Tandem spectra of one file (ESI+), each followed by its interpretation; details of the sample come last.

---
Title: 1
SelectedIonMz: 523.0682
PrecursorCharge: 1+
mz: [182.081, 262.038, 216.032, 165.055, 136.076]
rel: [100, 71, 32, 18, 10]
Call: Ion formula C18H23N2O12S2+; adduct and structure open. Retention 315 s.
Peak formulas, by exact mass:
- 136.076 C8H10NO+
- 165.055 C9H9O3+
- 182.081 C9H12NO3+
- 216.032 C8H10NO4S+
- 262.038 C9H12NO6S+

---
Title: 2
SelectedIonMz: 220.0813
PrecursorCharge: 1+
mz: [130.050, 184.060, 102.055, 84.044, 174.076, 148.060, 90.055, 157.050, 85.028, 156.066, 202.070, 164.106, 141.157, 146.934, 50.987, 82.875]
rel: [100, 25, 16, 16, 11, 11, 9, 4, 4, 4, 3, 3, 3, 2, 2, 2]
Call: Ion C8H14NO6+, likely [M+H]+ of C8H13NO6; structure open. Retention 349 s.
Candidates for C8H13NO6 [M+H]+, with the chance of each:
- N-lactoylglutamic acid, CC(O)C(=O)NC(CCC(=O)O)C(=O)O, p=49%
- something else, p=51%
Peak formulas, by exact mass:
- 84.044 C4H6NO+ (C4H8O5 lost)
- 90.055 C3H8NO2+ (C5H6O4 lost)
- 102.055 C4H8NO2+ (C4H6O4 lost)
- 130.050 C5H8NO3+ (C3H6O3 lost)
- 148.060 C5H10NO4+ (C3H4O2 lost)
- 157.050 C7H9O4+ (CH5NO2 lost)
- 174.076 C7H12NO4+ (CH2O2 lost)
- 184.060 C8H10NO4+ (2 H2O lost)

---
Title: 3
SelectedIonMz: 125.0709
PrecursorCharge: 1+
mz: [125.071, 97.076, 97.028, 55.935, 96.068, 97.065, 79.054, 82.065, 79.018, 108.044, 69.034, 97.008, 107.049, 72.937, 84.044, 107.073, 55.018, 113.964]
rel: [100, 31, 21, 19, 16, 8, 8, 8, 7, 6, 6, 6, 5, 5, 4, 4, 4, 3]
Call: Ion formula C6H9N2O+; adduct and structure open. Possibly formed in the source. Retention 314 s.
Peak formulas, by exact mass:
- 55.018 C3H3O+ (C3H6N2 lost)
- 69.034 C4H5O+ (C2H4N2 lost)
- 79.018 C5H3O+ (CH6N2 lost)
- 82.065 C5H8N+ (HNCO lost)
- 84.044 C4H6NO+ (C2H3N lost)
- 97.076 C5H9N2+ (CO lost)
- 108.044 C6H6NO+ (NH3 lost)
- 125.071 precursor

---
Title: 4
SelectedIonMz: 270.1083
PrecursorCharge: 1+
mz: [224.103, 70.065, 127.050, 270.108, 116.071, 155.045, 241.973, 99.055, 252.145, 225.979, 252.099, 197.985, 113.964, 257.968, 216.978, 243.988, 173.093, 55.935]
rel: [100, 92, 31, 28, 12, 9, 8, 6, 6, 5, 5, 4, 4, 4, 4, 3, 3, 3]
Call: Ion C11H16N3O5+, likely [M+H]+ of C11H15N3O5; structure open. Retention 295 s.
Candidates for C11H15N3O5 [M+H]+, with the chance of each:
- CN1CC(=O)N(CC(=O)N2CCCC2C(=O)O)C1=O, p=47%
- something else, p=53%
Peak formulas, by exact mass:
- 70.065 C4H8N+
- 99.055 C4H7N2O+ (C7H9NO4 lost)
- 116.071 C5H10NO2+ (C6H6N2O3 lost)
- 127.050 C5H7N2O2+ (C6H9NO3 lost)
- 155.045 C6H7N2O3+ (C5H9NO2 lost)
- 224.103 C10H14N3O3+ (CH2O2 lost)
- 270.108 precursor

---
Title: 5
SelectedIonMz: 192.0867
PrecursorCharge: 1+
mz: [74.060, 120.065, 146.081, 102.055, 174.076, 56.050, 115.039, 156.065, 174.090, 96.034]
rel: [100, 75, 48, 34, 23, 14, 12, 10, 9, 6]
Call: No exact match. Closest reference: 2 -(Butylamido)-4-hydroxybutanoic acid, CCCC(=O)NC(CCO)C(=O)O ([M+H]+ 190.1074), shifted by +1.9793 (+O -CH2). (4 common, 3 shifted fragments) That gives C7H13NO5 ([M+H]+). The scaffold is a hypothesis. Retention 336 s.
Peak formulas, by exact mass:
- 56.050 C3H6N+ (C4H8O5 lost)
- 74.060 C3H8NO+ (C4H6O4 lost)
- 102.055 C4H8NO2+ (C3H6O3 lost)
- 120.065 C4H10NO3+ (C3H4O2 lost)
- 146.081 C6H12NO3+ (CH2O2 lost)
- 156.065 C7H10NO3+ (2 H2O lost)
- 174.076 C7H12NO4+ (H2O lost)

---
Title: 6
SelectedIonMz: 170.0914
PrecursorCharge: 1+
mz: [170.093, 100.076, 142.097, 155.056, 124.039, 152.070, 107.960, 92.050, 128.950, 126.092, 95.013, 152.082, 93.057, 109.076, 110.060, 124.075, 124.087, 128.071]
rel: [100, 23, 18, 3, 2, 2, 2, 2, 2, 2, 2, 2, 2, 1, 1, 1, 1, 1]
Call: Ion C7H12N3O2+, likely [M+H]+ of C7H11N3O2; structure open. Retention 350 s.
Peak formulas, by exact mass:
- 92.050 C6H6N+ (CH6N2O2 lost)
- 95.013 C5H3O2+ (C2H9N3 lost)
- 100.076 C5H10NO+ (C2H2N2O lost)
- 109.076 C6H9N2+ (CH3NO2 lost)
- 110.060 C6H8NO+ (CH4N2O lost)
- 124.039 C6H6NO2+ (CH6N2 lost)
- 124.087 C6H10N3+ (CH2O2 lost)
- 128.071 C6H10NO2+ (CH2N2 lost)
- 142.097 C6H12N3O+ (CO lost)
- 152.082 C7H10N3O+ (H2O lost)
- 170.093 precursor

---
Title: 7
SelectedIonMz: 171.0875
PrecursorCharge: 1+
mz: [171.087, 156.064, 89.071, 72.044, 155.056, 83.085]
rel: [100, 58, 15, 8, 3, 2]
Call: Ion formula C6H11N4O2+; adduct and structure open. Retention 343 s.
Peak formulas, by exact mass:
- 72.044 C3H6NO+ (C3H5N3O lost)
- 89.071 C3H9N2O+ (C3H2N2O lost)
- 155.056 C5H7N4O2+ (CH4 lost)
- 156.064 C5H8N4O2+•
- 171.087 precursor

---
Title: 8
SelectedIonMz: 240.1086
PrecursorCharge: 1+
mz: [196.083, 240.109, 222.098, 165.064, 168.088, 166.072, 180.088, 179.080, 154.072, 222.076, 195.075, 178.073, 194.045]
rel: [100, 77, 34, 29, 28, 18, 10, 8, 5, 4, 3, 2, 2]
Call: Putatively Dihydrobiopterin (C9H13N5O3, [M+H]+): CC(O)C(O)C1=Nc2c([nH]c(N)nc2=O)NC1. Retention 294 s.
Peak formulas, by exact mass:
- 154.072 C5H8N5O+ (C4H6O2 lost)
- 165.064 C6H7N5O+•
- 166.072 C6H8N5O+ (C3H6O2 lost)
- 168.088 C6H10N5O+ (C3H4O2 lost)
- 178.073 C7H8N5O+ (C2H6O2 lost)
- 180.088 C7H10N5O+ (C2H4O2 lost)
- 196.083 C7H10N5O2+ (C2H4O lost)
- 222.098 C9H12N5O2+ (H2O lost)
- 240.109 precursor

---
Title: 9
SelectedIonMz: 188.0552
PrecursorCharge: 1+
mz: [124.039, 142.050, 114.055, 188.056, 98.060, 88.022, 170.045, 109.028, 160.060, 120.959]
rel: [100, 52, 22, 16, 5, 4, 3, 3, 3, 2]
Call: Ion formula C7H10NO5+; adduct and structure open. Likely class: Carboxylic acids and derivatives. Retention 340 s.
Peak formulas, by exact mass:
- 98.060 C5H8NO+ (C2H2O4 lost)
- 114.055 C5H8NO2+ (C2H2O3 lost)
- 124.039 C6H6NO2+ (CH2O2 + H2O lost)
- 142.050 C6H8NO3+ (CH2O2 lost)
- 188.056 precursor

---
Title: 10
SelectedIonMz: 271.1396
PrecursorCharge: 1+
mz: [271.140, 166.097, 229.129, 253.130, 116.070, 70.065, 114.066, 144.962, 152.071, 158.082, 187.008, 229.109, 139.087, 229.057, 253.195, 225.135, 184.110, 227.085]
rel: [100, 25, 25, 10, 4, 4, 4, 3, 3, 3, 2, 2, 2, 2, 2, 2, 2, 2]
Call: Ion C11H19N4O4+, likely [M+H]+ of C11H18N4O4; structure open. Retention 359 s.
Candidates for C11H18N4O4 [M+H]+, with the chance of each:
- CC(=O)NC(CCCN=C1NC(=O)C(C)N1)C(=O)O (in silico), p=20%
- something else, p=80%
Peak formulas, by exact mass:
- 70.065 C4H8N+
- 114.066 C4H8N3O+ (C7H11NO3 lost)
- 116.070 C5H10NO2+ (C6H9N3O2 lost)
- 139.087 C7H11N2O+ (C4H8N2O3 lost)
- 152.071 C8H10NO2+ (C3H9N3O2 lost)
- 158.082 C7H12NO3+ (C4H7N3O lost)
- 166.097 C8H12N3O+ (C3H7NO3 lost)
- 225.135 C10H17N4O2+ (CH2O2 lost)
- 229.129 C9H17N4O3+ (C2H2O lost)
- 253.130 C11H17N4O3+ (H2O lost)
- 271.140 precursor

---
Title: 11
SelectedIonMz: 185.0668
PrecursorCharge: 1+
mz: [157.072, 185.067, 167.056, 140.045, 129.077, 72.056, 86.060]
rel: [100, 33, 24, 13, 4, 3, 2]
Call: Ion formula C6H9N4O3+; adduct and structure open. Retention 328 s.
Peak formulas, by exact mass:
- 129.077 C4H9N4O+ (C2O2 lost)
- 140.045 C5H6N3O2+ (CH3NO lost)
- 157.072 C5H9N4O2+ (CO lost)
- 167.056 C6H7N4O2+ (H2O lost)
- 185.067 precursor

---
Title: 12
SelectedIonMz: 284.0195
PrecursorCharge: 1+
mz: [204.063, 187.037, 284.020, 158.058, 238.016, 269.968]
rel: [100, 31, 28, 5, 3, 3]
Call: Ion C9H11NNaO6S+, likely [M+Na]+ of C9H11NO6S; structure open. Retention 320 s.
Candidates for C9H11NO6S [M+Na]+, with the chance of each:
- tyrosine O-sulfate, NC(Cc1ccc(OS(=O)(=O)O)cc1)C(=O)O, p=21%
- N-sulfotyrosine, O=C(O)C(Cc1ccc(O)cc1)NS(=O)(=O)O, p=5%
- something else, p=74%
Peak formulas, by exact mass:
- 158.058 C8H9NNaO+ (CH2O5S lost)
- 187.037 C9H8NaO3+ (H3NO3S lost)
- 204.063 C9H11NNaO3+ (SO3 lost)
- 284.020 precursor

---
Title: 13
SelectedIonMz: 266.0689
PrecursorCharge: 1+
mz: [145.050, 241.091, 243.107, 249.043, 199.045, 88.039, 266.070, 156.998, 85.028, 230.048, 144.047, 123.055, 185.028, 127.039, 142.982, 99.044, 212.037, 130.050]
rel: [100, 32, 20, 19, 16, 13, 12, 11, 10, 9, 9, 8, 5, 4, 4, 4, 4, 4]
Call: Ion C9H16NO6S+, likely [M+H]+ of C9H15NO6S; structure open. Likely class: Carboxylic acids and derivatives. Retention 326 s.
Candidates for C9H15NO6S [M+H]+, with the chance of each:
- NC(CSC(CCC(=O)O)CC(=O)O)C(=O)O (in silico), p=12%
- NC(CSCC(CCC(=O)O)C(=O)O)C(=O)O (in silico), p=3%
- something else, p=85%
Peak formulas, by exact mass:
- 85.028 C4H5O2+ (C5H11NO4S lost)
- 88.039 C3H6NO2+ (C6H10O4S lost)
- 144.047 C6H10NOS+ (C3H6O5 lost)
- 145.050 C6H9O4+ (C3H7NO2S lost)
- 230.048 C9H12NO4S+ (2 H2O lost)
- 249.043 C9H13O6S+ (NH3 lost)
- 266.070 precursor

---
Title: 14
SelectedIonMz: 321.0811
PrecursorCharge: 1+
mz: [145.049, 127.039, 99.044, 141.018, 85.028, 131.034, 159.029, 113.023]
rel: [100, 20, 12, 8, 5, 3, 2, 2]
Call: Ion C12H17O10+, likely [M+H]+ of C12H16O10; structure open. Retention 350 s.
Peak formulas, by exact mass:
- 85.028 C4H5O2+
- 99.044 C5H7O2+
- 127.039 C6H7O3+ (C6H10O7 lost)
- 141.018 C6H5O4+ (C6H12O6 lost)
- 145.049 C6H9O4+ (C6H8O6 lost)

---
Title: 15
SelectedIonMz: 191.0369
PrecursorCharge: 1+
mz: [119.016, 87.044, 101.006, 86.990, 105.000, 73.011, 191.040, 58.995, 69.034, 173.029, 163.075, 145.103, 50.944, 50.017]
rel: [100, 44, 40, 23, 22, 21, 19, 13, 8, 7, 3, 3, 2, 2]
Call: Ion formula C7H11O4S+; adduct and structure open. Retention 316 s.
Peak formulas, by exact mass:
- 58.995 C2H3S+ (C5H8O4 lost)
- 69.034 C4H5O+ (C3H6O3S lost)
- 73.011 C3H5S+ (C4H6O4 lost)
- 86.990 C3H3OS+ (C4H8O3 lost)
- 87.044 C4H7O2+ (C3H4O2S lost)
- 101.006 C4H5OS+ (C3H6O3 lost)
- 105.000 C3H5O2S+ (C4H6O2 lost)
- 119.016 C4H7O2S+ (C3H4O2 lost)

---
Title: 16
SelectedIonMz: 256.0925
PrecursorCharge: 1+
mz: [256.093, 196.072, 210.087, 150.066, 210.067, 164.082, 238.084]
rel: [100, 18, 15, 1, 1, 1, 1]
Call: Ion C10H14N3O5+, likely [M+H]+ of C10H13N3O5; structure open. Retention 328 s.
Peak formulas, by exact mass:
- 196.072 C8H10N3O3+ (C2H4O2 lost)
- 210.087 C9H12N3O3+ (CH2O2 lost)
- 256.093 precursor

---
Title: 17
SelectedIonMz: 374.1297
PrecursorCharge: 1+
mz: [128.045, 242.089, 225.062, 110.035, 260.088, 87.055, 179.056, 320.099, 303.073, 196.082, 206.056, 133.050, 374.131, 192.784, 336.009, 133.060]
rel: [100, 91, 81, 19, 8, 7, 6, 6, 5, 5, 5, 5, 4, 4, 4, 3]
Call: Ion C13H20N5O8+, likely [M+H]+ of C13H19N5O8; structure open. Likely class: Purine nucleosides. Retention 320 s.
Candidates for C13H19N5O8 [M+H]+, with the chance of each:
- NC(=O)CC(NC(=O)c1ncn(C2OC(CO)C(O)C2O)c1N)C(=O)O (in silico), p=20%
- Nc1c(C(=O)NC(=O)CC(N)C(=O)O)ncn1C1OC(CO)C(O)C1O (in silico), p=3%
- something else, p=77%
Peak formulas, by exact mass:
- 87.055 C3H7N2O+
- 110.035 C4H4N3O+
- 128.045 C4H6N3O2+
- 133.050 C5H9O4+
- 179.056 C7H7N4O2+ (C6H13NO6 lost)
- 206.056 C9H8N3O3+ (C4H12N2O5 lost)
- 225.062 C8H9N4O4+ (C5H11NO4 lost)
- 242.089 C8H12N5O4+ (C5H8O4 lost)
- 260.088 C9H14N3O6+ (C4H6N2O2 lost)
- 303.073 C13H11N4O5+ (H9NO3 lost)
- 320.099 C13H14N5O5+ (3 H2O lost)
- 374.131 precursor

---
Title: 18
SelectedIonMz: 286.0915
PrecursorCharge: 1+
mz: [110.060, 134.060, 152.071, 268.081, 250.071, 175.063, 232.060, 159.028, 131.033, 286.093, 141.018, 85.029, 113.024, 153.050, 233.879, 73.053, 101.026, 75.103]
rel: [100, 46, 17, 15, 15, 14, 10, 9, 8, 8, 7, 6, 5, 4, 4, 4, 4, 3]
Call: Ion C12H16NO7+, likely [M+H]+ of C12H15NO7; structure open. Retention 340 s.
Candidates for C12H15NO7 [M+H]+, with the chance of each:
- Nc1ccc(OC2OC(C(=O)O)C(O)C(O)C2O)cc1, p=24%
- Nc1ccccc1OC1OC(C(=O)O)C(O)C(O)C1O, p=14%
- 6-(3-aminophenoxy)-3,4,5-trihydroxyoxane-2-carboxylic acid, Nc1cccc(OC2OC(C(=O)O)C(O)C(O)C2O)c1, p=4%
- something else, p=58%
Peak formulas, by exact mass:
- 85.029 C4H5O2+
- 110.060 C6H8NO+ (C6H8O6 lost)
- 113.024 C5H5O3+ (C7H11NO4 lost)
- 131.033 C5H7O4+ (C7H9NO3 lost)
- 134.060 C8H8NO+ (C4H8O6 lost)
- 141.018 C6H5O4+ (C6H11NO3 lost)
- 152.071 C8H10NO2+ (C4H6O5 lost)
- 159.028 C6H7O5+ (C6H9NO2 lost)
- 175.063 C10H9NO2+•
- 232.060 C12H10NO4+ (3 H2O lost)
- 250.071 C12H12NO5+ (2 H2O lost)
- 268.081 C12H14NO6+ (H2O lost)
- 286.093 precursor

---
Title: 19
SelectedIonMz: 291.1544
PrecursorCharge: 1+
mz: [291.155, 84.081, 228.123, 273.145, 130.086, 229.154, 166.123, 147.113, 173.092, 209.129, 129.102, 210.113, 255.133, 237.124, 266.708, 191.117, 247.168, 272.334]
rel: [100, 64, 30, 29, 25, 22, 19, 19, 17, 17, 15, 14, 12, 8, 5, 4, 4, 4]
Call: Ion C12H23N2O6+, likely [M+H]+ of C12H22N2O6; structure open. Retention 335 s.
Candidates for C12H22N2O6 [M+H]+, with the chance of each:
- CC(O)(CC(=O)O)CC(=O)NCCCCC(N)C(=O)O (in silico), p=16%
- CC(O)(CC(=O)O)CC(=O)NC(CCCCN)C(=O)O, p=10%
- something else, p=74%
Peak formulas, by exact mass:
- 84.081 C5H10N+
- 129.102 C6H13N2O+ (C6H10O5 lost)
- 130.086 C6H12NO2+ (C6H11NO4 lost)
- 147.113 C6H15N2O2+ (C6H8O4 lost)
- 166.123 C10H16NO+ (C2H7NO5 lost)
- 173.092 C7H13N2O3+ (C5H10O3 lost)
- 209.129 C11H17N2O2+ (CH6O4 lost)
- 210.113 C11H16NO3+ (CH7NO3 lost)
- 228.123 C11H18NO4+ (CH5NO2 lost)
- 229.154 C11H21N2O3+ (CH2O3 lost)
- 237.124 C12H17N2O3+ (3 H2O lost)
- 255.133 C12H19N2O4+ (2 H2O lost)
- 273.145 C12H21N2O5+ (H2O lost)
- 291.155 precursor

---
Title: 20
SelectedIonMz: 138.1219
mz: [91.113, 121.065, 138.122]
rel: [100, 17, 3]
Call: Not annotated. Retention 310 s.

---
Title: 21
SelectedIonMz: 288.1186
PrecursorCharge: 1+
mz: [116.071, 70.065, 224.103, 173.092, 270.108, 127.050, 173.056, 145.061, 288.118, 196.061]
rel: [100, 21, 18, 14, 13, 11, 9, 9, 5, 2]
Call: Ion C11H18N3O6+, likely [M+H]+ of C11H17N3O6; structure open. Retention 326 s.
Candidates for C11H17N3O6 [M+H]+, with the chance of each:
- Asp-Gly-Pro, NC(CC(=O)O)C(=O)NCC(=O)N1CCCC1C(=O)O, p=27%
- NC(CC(=O)NCC(=O)N1CCCC1C(=O)O)C(=O)O (in silico), p=9%
- something else, p=64%
Peak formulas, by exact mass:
- 70.065 C4H8N+
- 116.071 C5H10NO2+ (C6H8N2O4 lost)
- 127.050 C5H7N2O2+ (C6H11NO4 lost)
- 145.061 C5H9N2O3+ (C6H9NO3 lost)
- 173.056 C6H9N2O4+ (C5H9NO2 lost)
- 173.092 C7H13N2O3+ (C4H5NO3 lost)
- 224.103 C10H14N3O3+ (CH2O2 + H2O lost)
- 270.108 C11H16N3O5+ (H2O lost)
- 288.118 precursor

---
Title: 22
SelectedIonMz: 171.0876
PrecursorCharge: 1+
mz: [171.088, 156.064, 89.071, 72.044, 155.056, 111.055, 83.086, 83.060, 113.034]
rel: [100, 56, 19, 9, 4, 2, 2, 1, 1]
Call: Ion formula C6H11N4O2+; adduct and structure open. Retention 304 s.
Peak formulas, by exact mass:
- 72.044 C3H6NO+ (C3H5N3O lost)
- 89.071 C3H9N2O+ (C3H2N2O lost)
- 155.056 C5H7N4O2+ (CH4 lost)
- 156.064 C5H8N4O2+•
- 171.088 precursor

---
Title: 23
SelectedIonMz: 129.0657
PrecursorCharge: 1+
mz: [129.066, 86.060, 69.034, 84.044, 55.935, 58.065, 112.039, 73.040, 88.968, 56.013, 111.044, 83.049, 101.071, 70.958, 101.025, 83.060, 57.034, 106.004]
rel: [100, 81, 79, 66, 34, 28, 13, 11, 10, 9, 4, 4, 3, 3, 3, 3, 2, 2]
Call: Neutral formula C5H8N2O2 ([M+H]+); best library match 5,6-dihydro thymine, SMILES CC1CNC(=O)NC1=O. Retention 350 s.
Peak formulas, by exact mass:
- 56.013 C2H2NO+ (C3H7NO lost)
- 58.065 C3H8N+ (C2HNO2 lost)
- 69.034 C4H5O+ (CH4N2O lost)
- 73.040 C2H5N2O+ (C3H4O lost)
- 84.044 C4H6NO+ (CH3NO lost)
- 86.060 C4H8NO+ (HNCO lost)
- 101.071 C4H9N2O+ (CO lost)
- 112.039 C5H6NO2+ (NH3 lost)
- 129.066 precursor

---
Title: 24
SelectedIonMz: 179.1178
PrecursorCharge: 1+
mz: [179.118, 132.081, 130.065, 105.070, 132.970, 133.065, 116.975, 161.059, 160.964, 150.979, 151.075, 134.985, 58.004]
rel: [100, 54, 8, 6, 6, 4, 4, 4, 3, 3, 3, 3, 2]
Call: Ion formula C10H15N2O+; adduct and structure open. Retention 348 s.
Peak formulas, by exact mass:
- 105.070 C8H9+ (C2H6N2O lost)
- 130.065 C9H8N+ (CH7NO lost)
- 132.081 C9H10N+ (CH5NO lost)
- 133.065 C9H9O+ (CH6N2 lost)
- 179.118 precursor

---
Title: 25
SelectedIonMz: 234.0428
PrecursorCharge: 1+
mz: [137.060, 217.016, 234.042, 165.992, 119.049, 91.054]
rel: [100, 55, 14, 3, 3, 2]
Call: Ion formula C8H12NO5S+; adduct and structure open. Retention 323 s.
Peak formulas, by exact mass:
- 137.060 C8H9O2+ (H3NO3S lost)
- 217.016 C8H9O5S+ (NH3 lost)
- 234.042 precursor

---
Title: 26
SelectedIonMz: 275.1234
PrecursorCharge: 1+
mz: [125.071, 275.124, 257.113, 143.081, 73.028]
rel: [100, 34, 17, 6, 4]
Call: Ion C11H19N2O6+, likely [M+H]+ of C11H18N2O6; structure open. Retention 317 s.
Peak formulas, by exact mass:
- 73.028 C3H5O2+
- 125.071 C6H9N2O+ (C5H10O5 lost)
- 143.081 C6H11N2O2+ (C5H8O4 lost)
- 257.113 C11H17N2O5+ (H2O lost)
- 275.124 precursor

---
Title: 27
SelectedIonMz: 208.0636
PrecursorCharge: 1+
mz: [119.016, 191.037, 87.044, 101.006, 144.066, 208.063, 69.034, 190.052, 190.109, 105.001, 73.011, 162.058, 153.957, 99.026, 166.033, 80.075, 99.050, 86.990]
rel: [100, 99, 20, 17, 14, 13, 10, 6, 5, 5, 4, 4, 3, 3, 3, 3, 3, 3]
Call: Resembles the [M+H]+ spectrum of S-allyl-L-cysteine (C=CCSCC(N)C(=O)O, m/z 162.0583); the precursor differs by +CH2O2. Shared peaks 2, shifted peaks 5. Likely C7H13NO4S, observed as [M+H]+. Treat the relationship as a lead only. Retention 325 s.
Peak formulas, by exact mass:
- 73.011 C3H5S+ (C4H9NO4 lost)
- 86.990 C3H3OS+ (C4H11NO3 lost)
- 87.044 C4H7O2+ (C3H7NO2S lost)
- 99.026 C5H7S+ (C2H7NO4 lost)
- 105.001 C3H5O2S+ (C4H9NO2 lost)
- 119.016 C4H7O2S+ (C3H7NO2 lost)
- 162.058 C6H12NO2S+ (CH2O2 lost)
- 191.037 C7H11O4S+ (NH3 lost)
- 208.063 precursor

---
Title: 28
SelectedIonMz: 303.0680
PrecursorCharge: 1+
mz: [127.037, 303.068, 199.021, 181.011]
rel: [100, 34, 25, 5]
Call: Ion C10H16NaO9+, likely [M+Na]+ of C10H16O9; structure open. Retention 324 s.
Candidates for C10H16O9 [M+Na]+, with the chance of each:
- CC(COC1OC(C(=O)O)C(O)C(O)C1O)C(=O)O, p=13%
- CC(CC(=O)O)OC1OC(C(=O)O)C(O)C(O)C1O, p=10%
- O=C(O)CCCOC1OC(C(=O)O)C(O)C(O)C1O, p=5%
- something else, p=72%
Peak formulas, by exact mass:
- 127.037 C4H8NaO3+ (C6H8O6 lost)
- 181.011 C6H6NaO5+ (C4H10O4 lost)
- 199.021 C6H8NaO6+ (C4H8O3 lost)
- 303.068 precursor

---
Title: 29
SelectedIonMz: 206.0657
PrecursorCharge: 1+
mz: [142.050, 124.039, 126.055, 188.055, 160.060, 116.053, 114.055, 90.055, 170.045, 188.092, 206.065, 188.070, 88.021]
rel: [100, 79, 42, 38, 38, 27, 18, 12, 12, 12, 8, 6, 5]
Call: Ion C7H12NO6+, likely [M+H]+ of C7H11NO6; structure open. Likely class: Carboxylic acids and derivatives. Retention 341 s.
Candidates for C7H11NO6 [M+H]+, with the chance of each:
- 4-[[(1S)-1-carboxyethyl]amino]-3-hydroxy-4-oxobutanoic acid, CC(NC(=O)C(O)CC(=O)O)C(=O)O, p=16%
- 4-aminobutane-1,1,4-tricarboxylic acid, NC(CCC(C(=O)O)C(=O)O)C(=O)O, p=4%
- something else, p=80%
Peak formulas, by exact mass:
- 90.055 C3H8NO2+ (C4H4O4 lost)
- 114.055 C5H8NO2+ (C2H4O4 lost)
- 124.039 C6H6NO2+ (CH6O4 lost)
- 126.055 C6H8NO2+ (CH4O4 lost)
- 142.050 C6H8NO3+ (CH2O2 + H2O lost)
- 160.060 C6H10NO4+ (CH2O2 lost)
- 170.045 C7H8NO4+ (2 H2O lost)
- 188.055 C7H10NO5+ (H2O lost)
- 206.065 precursor

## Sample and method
Organism: Homo sapiens
Run details: method: LC-MS/MS positive, data-dependent MS2 setting IE1; treatment: nonsmokers; material: urine
Title: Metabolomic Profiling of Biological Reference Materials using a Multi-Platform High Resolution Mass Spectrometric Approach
Tags: Metabolomics, Biofluid
